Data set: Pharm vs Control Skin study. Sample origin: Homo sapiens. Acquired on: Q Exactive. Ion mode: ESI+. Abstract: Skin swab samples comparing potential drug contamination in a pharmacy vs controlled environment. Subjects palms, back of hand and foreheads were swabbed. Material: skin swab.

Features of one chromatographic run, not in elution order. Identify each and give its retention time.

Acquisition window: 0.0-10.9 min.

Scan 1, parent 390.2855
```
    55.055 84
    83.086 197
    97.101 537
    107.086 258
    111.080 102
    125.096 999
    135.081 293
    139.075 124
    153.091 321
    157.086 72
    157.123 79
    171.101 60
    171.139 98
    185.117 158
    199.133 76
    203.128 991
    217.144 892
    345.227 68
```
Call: Likely formula C20H36O6 ([M+NH4]+, ion C20H40NO6+). Class: Fatty Acyls. (p = 0.95). RT 355 s.

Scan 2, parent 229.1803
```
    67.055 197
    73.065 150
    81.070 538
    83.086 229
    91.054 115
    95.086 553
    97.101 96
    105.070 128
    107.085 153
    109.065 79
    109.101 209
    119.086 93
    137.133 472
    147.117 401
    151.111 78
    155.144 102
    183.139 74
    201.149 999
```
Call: Likely formula C13H24O3 ([M+H]+, ion C13H25O3+). (p = 0.99). RT 293 s.

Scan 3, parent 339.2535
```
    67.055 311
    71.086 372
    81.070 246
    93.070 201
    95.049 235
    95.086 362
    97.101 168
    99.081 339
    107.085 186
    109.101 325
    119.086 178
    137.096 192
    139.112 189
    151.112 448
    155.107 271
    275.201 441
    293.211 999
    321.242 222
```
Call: Likely formula C20H34O4 ([M+H]+, ion C20H35O4+). (p = 0.79). RT 293 s.

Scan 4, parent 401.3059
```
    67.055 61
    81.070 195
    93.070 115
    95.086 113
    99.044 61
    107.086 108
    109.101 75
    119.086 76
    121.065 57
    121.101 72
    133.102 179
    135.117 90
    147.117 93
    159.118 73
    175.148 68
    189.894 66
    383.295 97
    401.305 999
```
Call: Ion formula C26H41O3+; adduct and structure open. (p = 0.99). RT 324 s.
Ranked candidates for C26H40O3 [M+H]+: C#COC1CCC2(C)C(CCC3C2CCC2(C)C(C(C)CCC(=O)O)CCC32)C1 (0.16) | CC=C1C(=O)C2C(CCC3(C)C(C(C)CCC(=O)O)CCC23)C2(C)CCCCC12 (0.07) | CC(=O)C1CCC2C3CCC4CC(O)(C#CCCCO)CCC4(C)C3CCC12C (0.06) | C#CCC1(O)CCC2(C)C(CCC3C2CCC2(C)C3CCC2C2(C)OCCO2)C1 (0.06) | 3-hydroxy-24,25,26,27-tetranortirucall-7-ene-23(21)-lactone, CC1(C)C(O)CCC2(C)C3CCC4(C)C(C5COC(=O)C5)CCC4(C)C3=CCC12 (0.04) | something else (0.61)

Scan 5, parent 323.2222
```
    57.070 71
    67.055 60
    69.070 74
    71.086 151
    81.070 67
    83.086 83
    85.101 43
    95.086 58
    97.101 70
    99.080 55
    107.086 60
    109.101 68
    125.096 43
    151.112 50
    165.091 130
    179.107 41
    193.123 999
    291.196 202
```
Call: Ion formula C19H31O4+; adduct and structure open. (p = 0.92). RT 358 s.

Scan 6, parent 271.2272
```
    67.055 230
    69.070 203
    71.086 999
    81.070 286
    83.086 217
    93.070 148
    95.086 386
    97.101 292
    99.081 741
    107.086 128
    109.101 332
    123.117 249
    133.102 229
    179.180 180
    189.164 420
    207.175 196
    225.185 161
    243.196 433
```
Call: Likely formula C16H30O3 ([M+H]+, ion C16H31O3+). (p = 0.99). RT 353 s.
Ranked candidates for C16H30O3 [M+H]+: ethyl 9-oxotetradecanoate, CCCCCC(=O)CCCCCCCC(=O)OCC (0.49) | something else (0.51)

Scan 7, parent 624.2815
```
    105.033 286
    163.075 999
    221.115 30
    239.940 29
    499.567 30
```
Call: Likely formula C34H38O10 ([M+NH4]+, ion C34H42NO10+). (p = 0.96). RT 371 s.
